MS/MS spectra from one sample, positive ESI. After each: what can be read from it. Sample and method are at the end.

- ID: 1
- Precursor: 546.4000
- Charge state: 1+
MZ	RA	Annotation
57.0703	7	C4H9+
64.9778	5
71.0858	37	C5H11+
73.0287	17	C3H5O2+
85.1014	14	C6H13+
87.0442	16	C4H7O2+
89.0598	100
90.9765	3
93.0699	3
121.0647	20	C8H9O+
133.0859	74
147.0803	6	C10H11O+
165.0912	20	C10H13O2+
177.1120	14
209.1162	8
241.2464	3
247.2055	18	C17H27O+
291.2313	27	C19H31O2+
343.2214	4
529.3666	5
END
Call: Ion C29H56NO8+, likely [M+NH4]+ of C29H52O8; structure open. Likely class: Phenol ethers. Eluted at 324 s.
Structure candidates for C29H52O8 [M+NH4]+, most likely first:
- 49% CCCCCCCCCc1ccc(OCCOCCOCCOCCOCCOCCOCCO)cc1
- 6% CCCCCCC(C)(C)c1ccc(OCCOCCOCCOCCOCCOCCOCCO)cc1
- 5% CCC(C)CCC(CC)c1ccc(OCCOCCOCCOCCOCCOCCOCCO)cc1
- 3% CC(C)CCCCCCc1ccc(OCCOCCOCCOCCOCCOCCOCCO)cc1
- 37% not listed

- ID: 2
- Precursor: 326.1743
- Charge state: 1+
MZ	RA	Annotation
58.0658	35	C3H8N+
60.0814	6	C3H10N+
71.0862	7	C5H11+
89.0599	13
91.0545	9	C7H7+
98.9840	90
105.0337	8	C7H5O+
133.0857	26
174.9926	15
193.1011	8	C15H13+
221.0963	43	C16H13O+
222.0998	12
233.8663	8
249.0912	90	C17H13O2+ loss of C3H11NO
267.1017	14	C17H15O3+ loss of C3H9N
326.1750	100	C20H24NO3+ (precursor)
END
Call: The ion is C20H24NO3+. Eluted at 154 s.

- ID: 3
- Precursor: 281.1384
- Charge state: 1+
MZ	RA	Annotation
57.0340	10	C3H5O+
57.0704	4	C4H9+
61.0289	8	C2H5O2+
69.0339	37	C4H5O+
82.9452	5
83.0493	10	C5H7O+
85.0285	11	C4H5O2+
91.0391	4	C3H7O3+
107.0855	43	C8H11+
111.0439	12	C6H7O2+
119.0856	4	C9H11+
129.0546	11	C6H9O3+
135.0804	100	C9H11O+
136.0837	13
147.0652	7	C6H11O4+
149.0228	6	C8H5O3+
150.0263	8
239.0886	4
END
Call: The ion is C15H21O5+. Eluted at 290 s.
Structure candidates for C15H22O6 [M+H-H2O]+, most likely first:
- 27% Cc1ccc(C2OC(CO)C(O)C(C(O)CO)O2)cc1C
- 9% Cc1ccc(C2OCC(O)C(C(O)C(O)CO)O2)cc1C
- 7% Cc1ccc(C2OCC(O)C(C(O)C(O)CO)O2)c(C)c1
- 57% not listed

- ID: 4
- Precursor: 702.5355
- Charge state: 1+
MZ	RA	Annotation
57.0705	5	C4H9+
71.0860	4	C5H11+
73.0287	18	C3H5O2+
73.0651	4	C4H9O+
85.1012	3
87.0443	17	C4H7O2+
89.0598	100	C4H9O2+
90.0631	4
133.0858	63	C6H13O3+
177.1124	21	C8H17O4+
221.1377	4
END
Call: Ion C35H76NO12+, likely [M+NH4]+ of C35H72O12; structure open. Likely class: Organooxygen compounds. Eluted at 332 s.
Structure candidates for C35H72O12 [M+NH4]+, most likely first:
- 30% CCCCCCCCCCCCCOCCOCCOCCOCCOCCOCCOCCOCCOCCOCCOCCO
- 8% CC(C)CCCCCCCCCCOCCOCCOCCOCCOCCOCCOCCOCCOCCOCCOCCO
- 62% not listed

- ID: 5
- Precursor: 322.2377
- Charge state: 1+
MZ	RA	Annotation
57.0704	100	C4H9+
69.0703	39	C5H9+
71.0861	37	C5H11+
81.0703	20	C6H9+
85.1009	26	C6H13+
89.0598	46
95.0857	20	C7H11+
99.1103	19
107.0855	24	C8H11+
107.9675	23
109.1010	37	C8H13+
123.1167	33	C9H15+
151.0966	45
182.9150	19
315.9999	22
END
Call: The ion is C19H32NO3+. Eluted at 315 s.

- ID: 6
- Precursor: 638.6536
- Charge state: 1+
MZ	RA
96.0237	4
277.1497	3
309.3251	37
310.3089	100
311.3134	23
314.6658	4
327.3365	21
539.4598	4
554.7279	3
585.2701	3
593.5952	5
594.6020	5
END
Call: Unassigned. Eluted at 441 s.

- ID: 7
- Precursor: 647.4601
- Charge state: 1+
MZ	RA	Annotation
57.0704	78	C4H9+
91.0542	8	C7H7+
147.1169	80	C11H15+
160.1739	6
161.1326	5	C12H17+
170.7949	5
235.0511	24	C12H12O3P+
291.1130	50
347.1779	42	C20H28O3P+
441.2900	24
442.2959	11
499.7722	5
609.7993	6
615.0909	5
647.4574	100	C42H64O3P+ (precursor)
END
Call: Ion C42H64O3P+, likely [M+H]+ of C42H63O3P; structure open. Likely class: Benzene and substituted derivatives. Eluted at 442 s.
Structure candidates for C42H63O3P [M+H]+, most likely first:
- 30% Irgafos 168, CC(C)(C)c1ccc(OP(Oc2ccc(C(C)(C)C)cc2C(C)(C)C)Oc2ccc(C(C)(C)C)cc2C(C)(C)C)c(C(C)(C)C)c1
- 7% tris(3,5-ditert-butylphenyl) phosphite, CC(C)(C)c1cc(OP(Oc2cc(C(C)(C)C)cc(C(C)(C)C)c2)Oc2cc(C(C)(C)C)cc(C(C)(C)C)c2)cc(C(C)(C)C)c1
- 63% not listed

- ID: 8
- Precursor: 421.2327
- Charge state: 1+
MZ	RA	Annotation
57.0704	2
71.0859	3
80.9480	2
141.0889	3	C6H14NaO2+
146.9819	42	C2H5NaO4P+
203.0443	8	C6H13NaO4P+
221.0552	13	C6H15NaO5P+
321.1436	30	C12H27NaO6P+
322.1464	4
421.2328	100	C18H39NaO7P+ (precursor)
END
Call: [M+Na]+ of Tri(butoxyethyl)phosphate (C18H39O7P); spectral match. CCCCOCCOP(=O)(OCCOCCCC)OCCOCCCC. (Organic acids and derivatives > Organic phosphoric acids and derivatives). Eluted at 318 s.

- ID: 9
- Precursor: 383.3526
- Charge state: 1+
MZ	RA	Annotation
57.0704	5	C4H9+
67.0546	11	C5H7+
69.0703	3
81.0703	5	C6H9+
109.1013	100	C8H13+
110.1046	9
127.1118	6	C8H15O+
185.1536	6	C11H21O2+
END
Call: The ion is C24H47O3+. Eluted at 350 s.

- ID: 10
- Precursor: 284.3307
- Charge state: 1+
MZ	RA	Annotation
57.0704	22	C4H9+
69.0707	3
71.0859	16	C5H11+
80.9481	6
81.0706	3
83.0862	3
85.1014	11	C6H13+
89.0600	4
95.0856	4
109.1017	3
242.2456	3
242.2844	100	C16H36N+ loss of C3H6
243.2876	29
284.3305	45	C19H42N+ (precursor)
END
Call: The ion is C19H42N+. Likely class: Organonitrogen compounds. Eluted at 330 s.

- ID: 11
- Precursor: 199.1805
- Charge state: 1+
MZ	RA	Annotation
60.0449	5	C2H6NO+
72.0447	5	C3H6NO+
74.0967	100	C4H12N+
93.0708	3
100.0757	35	C5H10NO+ loss of C6H13N
115.9641	43
117.9596	29
133.9746	16
135.9702	15
156.9907	5
158.1540	34	C9H20NO+ loss of C2H3N
175.9852	4
199.1801	45	C11H23N2O+ (precursor)
END
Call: The ion is C11H23N2O+. Likely class: Organic carbonic acids and derivatives. Eluted at 381 s.

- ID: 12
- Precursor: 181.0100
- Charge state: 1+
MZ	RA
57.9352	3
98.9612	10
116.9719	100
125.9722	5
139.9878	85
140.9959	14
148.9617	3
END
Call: Unassigned. Eluted at 434 s.

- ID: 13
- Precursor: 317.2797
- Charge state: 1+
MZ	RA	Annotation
88.0395	18	C3H6NO2+
88.0759	11	C4H10NO+
102.0917	10	C5H12NO+
230.2482	16	C14H32NO+ loss of C3H5NO2
256.2633	100	C16H34NO+ loss of CH3NO2
257.2665	17
317.2797	69	C17H37N2O3+ (precursor)
END
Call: The ion is C17H37N2O3+. Eluted at 258 s.
Structure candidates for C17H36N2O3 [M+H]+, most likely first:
- 11% CCCCCCCCCCCCN(CCO)CCOC(N)=O (in silico)
- 89% not listed

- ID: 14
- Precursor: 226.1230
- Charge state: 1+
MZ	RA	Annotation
57.0703	5	C4H9+
84.9599	10
90.9767	52
91.0543	100	C7H7+
92.0575	8
95.0855	5	C7H11+
105.0336	6	C7H5O+
143.9968	8
148.0757	11	C9H10NO+ loss of C6H6
158.9636	5
161.9696	8
162.0073	15
177.1038	5
181.1011	13	C14H13+ loss of CH3NO
186.1084	10
186.2214	4
195.1138	9
204.1195	15
226.1222	17	C15H16NO+ (precursor)
END
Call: Ion C15H16NO+, likely [M+H]+ of C15H15NO; structure open. Eluted at 264 s.

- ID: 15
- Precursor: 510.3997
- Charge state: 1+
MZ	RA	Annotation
57.0704	33	C4H9+
71.0859	31	C5H11+
73.0287	67	C3H5O2+
85.1013	21	C6H13+
87.0444	3
89.0598	100	C4H9O2+
133.0860	60	C6H13O3+
177.1122	23	C8H17O4+
283.1749	40	C12H27O7+
284.1767	3
447.3460	8
465.3776	8	C25H53O7+ loss of CH3NO
END
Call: Ion C26H56NO8+, likely [M+NH4]+ of C26H52O8; structure open. Likely class: Carboxylic acids and derivatives. Eluted at 339 s.
Structure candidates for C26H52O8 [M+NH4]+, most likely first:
- 5% CCCCCCCCCCCCCOCCOCCOCCOCCOCCOCCOC=O (in silico)
- 5% CCCCCCCCCCCCCC(=O)OCCOCCOCCOCCOCCOCCO
- 90% not listed

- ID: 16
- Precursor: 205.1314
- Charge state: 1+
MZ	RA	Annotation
113.9636	4
138.9926	4
139.9817	8
147.0805	6
149.0232	6
178.1202	68	C9H17NNaO+ loss of HCN
179.1239	8
205.1313	100	C10H18N2NaO+ (precursor)
END
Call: The ion is C10H18N2NaO+. Eluted at 173 s.

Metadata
Acquired on: Q Exactive
Run type: blank
Data set: ONR RatStudy
Keywords: Sleep Deprivation
MassIVE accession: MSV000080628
